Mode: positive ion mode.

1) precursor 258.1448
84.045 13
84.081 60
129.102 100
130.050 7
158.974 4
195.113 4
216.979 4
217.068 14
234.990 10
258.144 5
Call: Ion formula C11H20N3O4+; adduct and structure open. Collision energy 27.5.
Peak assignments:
  258.144: C11H20N3O4+ precursor
  195.113: C10H15N2O2+
  130.050: C5H8NO3+
  129.102: C6H13N2O+
  84.081: C5H10N+
  84.045: C4H6NO+
Chance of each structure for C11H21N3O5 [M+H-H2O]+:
  gamma-Glutamyllysine, NCCCCC(NC(=O)CCC(N)C(=O)O)C(=O)O (0.13)
  none of these (0.87)

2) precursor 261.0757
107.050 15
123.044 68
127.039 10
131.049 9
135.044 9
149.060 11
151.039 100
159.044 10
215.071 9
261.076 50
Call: C14H13O5+; most likely C14H12O5 as [M+H]+. No structure assigned. Class: Stilbenes. Collision energy 27.5.
Peak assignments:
  261.076: C14H13O5+ precursor
  215.071: C13H11O3+
  159.044: C10H7O2+
  151.039: C8H7O3+
  149.060: C9H9O2+
  135.044: C8H7O2+
  131.049: C9H7O+
  127.039: C6H7O3+
  123.044: C7H7O2+
  107.050: C7H7O+
Chance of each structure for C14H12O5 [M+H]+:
  2-[(E)-2-(3,4-dihydroxyphenyl)ethenyl]benzene-1,3,5-triol, Oc1cc(O)c(C=Cc2ccc(O)c(O)c2)c(O)c1 (0.06)
  2-[(E)-2-(2,4-dihydroxyphenyl)ethenyl]benzene-1,3,5-triol, Oc1ccc(C=Cc2c(O)cc(O)cc2O)c(O)c1 (0.05)
  2-[(E)-2-(3,5-dihydroxyphenyl)ethenyl]benzene-1,3,5-triol, Oc1cc(O)cc(C=Cc2c(O)cc(O)cc2O)c1 (in silico) (0.03)
  none of these (0.86)

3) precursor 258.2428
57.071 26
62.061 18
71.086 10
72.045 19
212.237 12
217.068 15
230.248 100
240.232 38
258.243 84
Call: C15H32NO2+; most likely C15H31NO2 as [M+H]+. No structure assigned. Class: Carboxylic acids and derivatives. Collision energy 27.5.
Peak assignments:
  258.243: C15H32NO2+ precursor
  240.232: C15H30NO+
  230.248: C14H32NO+
  212.237: C14H30N+
  72.045: C3H6NO+
  71.086: C5H11+
  62.061: C2H8NO+
  57.071: C4H9+
Chance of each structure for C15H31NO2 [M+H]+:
  CCCCCCCCCCCCN(C=O)CCO (in silico) (0.20)
  none of these (0.80)

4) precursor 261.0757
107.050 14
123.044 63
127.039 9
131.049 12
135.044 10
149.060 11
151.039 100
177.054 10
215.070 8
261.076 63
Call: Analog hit: piceatannol | Oc1cc(O)cc(C=Cc2ccc(O)c(O)c2)c1 | [M+H]+ | delta +15.9949 | +O. Likely C14H12O5, observed as [M+H]+. The scaffold is a hypothesis. Collision energy 27.5.
Peak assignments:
  261.076: C14H13O5+ precursor
  215.070: C13H11O3+
  177.054: C10H9O3+
  151.039: C8H7O3+
  135.044: C8H7O2+
  131.049: C9H7O+
  127.039: C6H7O3+
  123.044: C7H7O2+
  107.050: C7H7O+

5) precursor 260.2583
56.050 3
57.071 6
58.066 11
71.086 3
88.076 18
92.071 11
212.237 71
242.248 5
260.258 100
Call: Ion formula C15H34NO2+; adduct and structure open. Collision energy 27.5.
Peak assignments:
  260.258: C15H34NO2+ precursor
  242.248: C15H32NO+
  212.237: C14H30N+
  92.071: C3H10NO2+
  88.076: C4H10NO+
  71.086: C5H11+
  58.066: C3H8N+
  57.071: C4H9+
  56.050: C3H6N+
Chance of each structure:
  N-(2-hydroxyethyl)-N-methyldodecan-1-amine oxide, CCCCCCCCCCCC[N+](C)([O-])CCO as [M+H]+ (0.25)
  dodecyl-bis(hydroxymethyl)-methylazanium, CCCCCCCCCCCC[N+](C)(CO)CO as [M]+ (0.17)
  none of these (0.58)

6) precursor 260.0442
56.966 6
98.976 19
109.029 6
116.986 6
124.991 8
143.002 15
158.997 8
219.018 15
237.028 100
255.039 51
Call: Unknown. Collision energy 27.5.

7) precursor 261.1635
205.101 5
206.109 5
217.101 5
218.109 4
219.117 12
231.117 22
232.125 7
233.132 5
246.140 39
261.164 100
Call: Ion formula C20H21+; adduct and structure open. Collision energy 27.5.
Peak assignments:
  261.164: C20H21+ precursor
  246.140: C19H18+•
  233.132: C18H17+
  232.125: C18H16+•
  231.117: C18H15+
  219.117: C17H15+
  218.109: C17H14+•
  217.101: C17H13+
  206.109: C16H14+•
  205.101: C16H13+

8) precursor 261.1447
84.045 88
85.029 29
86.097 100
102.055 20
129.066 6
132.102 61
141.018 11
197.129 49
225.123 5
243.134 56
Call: C11H21N2O5+; most likely C11H20N2O5 as [M+H]+. No structure assigned. Class: Carboxylic acids and derivatives. Collision energy 27.5.
Peak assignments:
  243.134: C11H19N2O4+
  225.123: C11H17N2O3+
  197.129: C10H17N2O2+
  141.018: C6H5O4+
  132.102: C6H14NO2+
  129.066: C5H9N2O2+
  102.055: C4H8NO2+
  86.097: C5H12N+
  85.029: C4H5O2+
  84.045: C4H6NO+
Chance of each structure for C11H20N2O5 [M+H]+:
  glutamylisoleucine, CCC(C)C(NC(=O)C(N)CCC(=O)O)C(=O)O (0.43)
  Glu-Leu, CC(C)CC(NC(=O)C(N)CCC(=O)O)C(=O)O (0.03)
  gamma-Glu-Ile, CCC(C)C(NC(=O)CCC(N)C(=O)O)C(=O)O (0.03)
  none of these (0.51)

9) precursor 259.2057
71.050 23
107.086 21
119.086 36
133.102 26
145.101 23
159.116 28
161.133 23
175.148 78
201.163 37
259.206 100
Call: Ion formula C18H27O+; adduct and structure open. Class: Prenol lipids. Collision energy 27.5.
Peak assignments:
  259.206: C18H27O+ precursor
  201.163: C15H21+
  175.148: C13H19+
  161.133: C12H17+
  159.116: C12H15+
  145.101: C11H13+
  133.102: C10H13+
  119.086: C9H11+
  107.086: C8H11+
  71.050: C4H7O+

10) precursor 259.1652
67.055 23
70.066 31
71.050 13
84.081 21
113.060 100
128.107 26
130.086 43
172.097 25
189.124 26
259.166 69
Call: Ion formula C12H23N2O4+; adduct and structure open. Class: Carboxylic acids and derivatives. Collision energy 27.5.
Peak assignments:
  259.166: C12H23N2O4+ precursor
  189.124: C8H17N2O3+
  172.097: C8H14NO3+
  130.086: C6H12NO2+
  128.107: C7H14NO+
  113.060: C6H9O2+
  84.081: C5H10N+
  71.050: C4H7O+
  70.066: C4H8N+
  67.055: C5H7+
Chance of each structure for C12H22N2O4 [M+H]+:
  CC(=O)CCCC(=O)NC(CCCCN)C(=O)O (in silico) (0.07)
  CCCC(=O)NCCCCC(NC(C)=O)C(=O)O (in silico) (0.04)
  CCCC(=O)NC(CCCCNC(C)=O)C(=O)O (in silico) (0.03)
  none of these (0.86)

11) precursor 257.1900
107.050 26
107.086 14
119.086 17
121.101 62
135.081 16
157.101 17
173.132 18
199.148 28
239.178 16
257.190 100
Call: Ion formula C18H25O+; adduct and structure open. Class: Prenol lipids. Collision energy 27.5.
Peak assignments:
  257.190: C18H25O+ precursor
  199.148: C15H19+
  173.132: C13H17+
  157.101: C12H13+
  135.081: C9H11O+
  121.101: C9H13+
  119.086: C9H11+
  107.086: C8H11+
  107.050: C7H7O+

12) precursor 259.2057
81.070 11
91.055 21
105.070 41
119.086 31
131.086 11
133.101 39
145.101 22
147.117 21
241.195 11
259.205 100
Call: Ion formula C18H27O+; adduct and structure open. Collision energy 27.5.
Peak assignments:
  259.205: C18H27O+ precursor
  241.195: C18H25+
  147.117: C11H15+
  145.101: C11H13+
  133.101: C10H13+
  131.086: C10H11+
  119.086: C9H11+
  105.070: C8H9+
  91.055: C7H7+
  81.070: C6H9+

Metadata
Organism listed for the study: Taxus wallichiana var. chinensis
Acquired on: Q Exactive
Project: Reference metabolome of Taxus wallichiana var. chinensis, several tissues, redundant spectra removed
